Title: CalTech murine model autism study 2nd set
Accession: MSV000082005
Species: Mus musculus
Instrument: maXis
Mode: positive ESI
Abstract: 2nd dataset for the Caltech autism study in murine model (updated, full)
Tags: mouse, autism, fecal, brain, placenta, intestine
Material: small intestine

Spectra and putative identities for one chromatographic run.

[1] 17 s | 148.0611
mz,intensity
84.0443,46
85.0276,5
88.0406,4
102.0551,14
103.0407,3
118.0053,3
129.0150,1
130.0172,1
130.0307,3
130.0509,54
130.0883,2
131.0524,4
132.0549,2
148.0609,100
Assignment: Best structure, with high confidence: glutamic acid, NC(CCC(=O)O)C(=O)O (C5H9NO4, [M+H]+). Estimated probability 0.91.
Ranked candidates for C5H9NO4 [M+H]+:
glutamic acid, NC(CCC(=O)O)C(=O)O, p=0.91
something else, p=0.09
Peaks:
148.0609 C5H10NO4+ precursor
130.0509 C5H8NO3+ (loss of H2O)
102.0551 C4H8NO2+ (loss of CH2O2)
88.0406 C3H6NO2+ (loss of C2H4O2)
85.0276 C4H5O2+ (loss of CH5NO2)
84.0443 C4H6NO+ (loss of CH2O2 + H2O)

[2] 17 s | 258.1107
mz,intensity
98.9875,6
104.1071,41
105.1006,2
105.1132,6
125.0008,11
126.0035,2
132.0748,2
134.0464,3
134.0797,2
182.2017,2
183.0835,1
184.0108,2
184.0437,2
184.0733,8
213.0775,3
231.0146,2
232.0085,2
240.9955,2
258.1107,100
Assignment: The ion is C8H21NO6P+. Estimated probability 1.00.
Peaks:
258.1107 C8H21NO6P+ precursor
184.0733 C5H15NO4P+ (loss of C3H6O2)
125.0008 C2H6O4P+
104.1071 C5H14NO+

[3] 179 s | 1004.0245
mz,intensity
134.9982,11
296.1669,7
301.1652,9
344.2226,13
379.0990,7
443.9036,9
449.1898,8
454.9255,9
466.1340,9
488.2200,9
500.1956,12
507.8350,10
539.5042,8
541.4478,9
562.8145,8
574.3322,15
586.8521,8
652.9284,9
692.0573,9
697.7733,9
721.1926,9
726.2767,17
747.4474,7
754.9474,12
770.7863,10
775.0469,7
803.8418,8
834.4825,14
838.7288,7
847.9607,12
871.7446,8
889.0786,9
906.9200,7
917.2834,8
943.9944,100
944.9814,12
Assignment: Unknown.

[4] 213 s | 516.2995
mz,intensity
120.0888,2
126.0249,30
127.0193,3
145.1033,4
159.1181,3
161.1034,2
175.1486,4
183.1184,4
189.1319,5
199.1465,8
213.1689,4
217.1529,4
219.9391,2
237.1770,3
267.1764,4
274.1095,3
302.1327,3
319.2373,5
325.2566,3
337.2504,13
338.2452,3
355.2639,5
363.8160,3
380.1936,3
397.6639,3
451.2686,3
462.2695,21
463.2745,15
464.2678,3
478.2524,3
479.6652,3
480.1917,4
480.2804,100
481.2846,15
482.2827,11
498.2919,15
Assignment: [M+H]+ of C26H45NO7S: taurohyocholic acid, CC(CCC(=O)NCCS(=O)(=O)O)C1CCC2C3C(O)C(O)C4CC(O)CCC4(C)C3CCC12C, or an isomer much like it. Estimated probability 0.92.
Ranked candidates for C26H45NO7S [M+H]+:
taurohyocholic acid, CC(CCC(=O)NCCS(=O)(=O)O)C1CCC2C3C(O)C(O)C4CC(O)CCC4(C)C3CCC12C, p=0.30
CC(CCC(=O)NCCS(=O)(=O)O)C1CCC2C3CC(O)C4CC(O)CCC4(C)C3CC(O)C12C, p=0.07
CC(CCC(=O)NCCS(=O)(=O)O)C1CCC2C3(O)CCC4CC(O)CCC4(C)C3CC(O)C12C, p=0.05
something else, p=0.58
Peaks:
498.2919 C26H44NO6S+ (loss of H2O)
480.2804 C26H42NO5S+ (loss of 2 H2O)
463.2745 C23H43O7S+ (loss of C3H3N)
462.2695 C26H40NO4S+ (loss of 3 H2O)
355.2639 C24H35O2+
213.1689 C13H25S+
189.1319 C10H21OS+
175.1486 C13H19+

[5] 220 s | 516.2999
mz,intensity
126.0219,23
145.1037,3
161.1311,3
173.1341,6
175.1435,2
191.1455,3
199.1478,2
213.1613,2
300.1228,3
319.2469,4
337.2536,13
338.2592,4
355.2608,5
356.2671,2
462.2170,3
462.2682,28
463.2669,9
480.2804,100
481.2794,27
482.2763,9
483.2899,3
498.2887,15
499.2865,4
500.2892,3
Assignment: Level 3: C26H45NO7S | [M+H]+ | taurohyocholic acid or isomer | CC(CCC(=O)NCCS(=O)(=O)O)C1CCC2C3C(O)C(O)C4CC(O)CCC4(C)C3CCC12C.
Peaks:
498.2887 C26H44NO6S+ (loss of H2O)
480.2804 C26H42NO5S+ (loss of 2 H2O)
462.2682 C26H40NO4S+ (loss of 3 H2O)
337.2536 C24H33O+
126.0219 C2H8NO3S+

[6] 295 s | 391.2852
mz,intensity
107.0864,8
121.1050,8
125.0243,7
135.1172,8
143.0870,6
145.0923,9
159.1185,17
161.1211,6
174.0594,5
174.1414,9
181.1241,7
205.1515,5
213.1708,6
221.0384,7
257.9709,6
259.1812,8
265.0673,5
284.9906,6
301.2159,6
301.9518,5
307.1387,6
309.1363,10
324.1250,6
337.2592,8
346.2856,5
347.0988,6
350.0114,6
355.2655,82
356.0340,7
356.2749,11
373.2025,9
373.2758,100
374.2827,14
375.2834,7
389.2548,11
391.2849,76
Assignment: The ion is C24H39O4+. Estimated probability 1.00.
Peaks:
391.2849 C24H39O4+ precursor
374.2827 C24H38O3+•
373.2758 C24H37O3+ (loss of H2O)
355.2655 C24H35O2+ (loss of 2 H2O)
301.2159 C20H29O2+ (loss of C4H10O2)
143.0870 C11H11+
135.1172 C10H15+
125.0243 C6H5O3+
107.0864 C8H11+

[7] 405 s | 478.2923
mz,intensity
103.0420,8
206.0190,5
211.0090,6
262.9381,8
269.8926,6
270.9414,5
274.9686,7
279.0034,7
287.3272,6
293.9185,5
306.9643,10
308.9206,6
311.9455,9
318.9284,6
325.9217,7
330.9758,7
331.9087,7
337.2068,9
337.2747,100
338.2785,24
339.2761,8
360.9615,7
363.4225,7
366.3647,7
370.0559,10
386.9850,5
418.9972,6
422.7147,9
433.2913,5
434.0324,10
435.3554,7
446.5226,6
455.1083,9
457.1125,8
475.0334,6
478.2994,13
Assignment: [M+H]+ of LPE 18:2, C23H44NO7P (rule-based lipid annotation). Double-bond position and branching are not determined.
Peaks:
478.2994 C23H45NO7P+ precursor
337.2747 C21H37O3+

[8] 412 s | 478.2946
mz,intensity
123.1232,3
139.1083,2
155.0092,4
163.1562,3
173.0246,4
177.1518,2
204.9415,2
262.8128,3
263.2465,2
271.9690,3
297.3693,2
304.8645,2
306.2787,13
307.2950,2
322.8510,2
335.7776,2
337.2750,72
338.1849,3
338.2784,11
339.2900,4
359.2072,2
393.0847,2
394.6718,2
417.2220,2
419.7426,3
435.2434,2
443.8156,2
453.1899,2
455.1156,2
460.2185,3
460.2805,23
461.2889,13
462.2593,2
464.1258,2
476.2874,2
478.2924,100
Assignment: lysophosphatidylethanolamine; LPE 18:2; C23H44NO7P; [M+H]+.
Peaks:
478.2924 C23H45NO7P+ precursor
460.2805 C23H43NO6P+ (loss of H2O)
339.2900 C21H39O3+
337.2750 C21H37O3+
306.2787 C20H36NO+
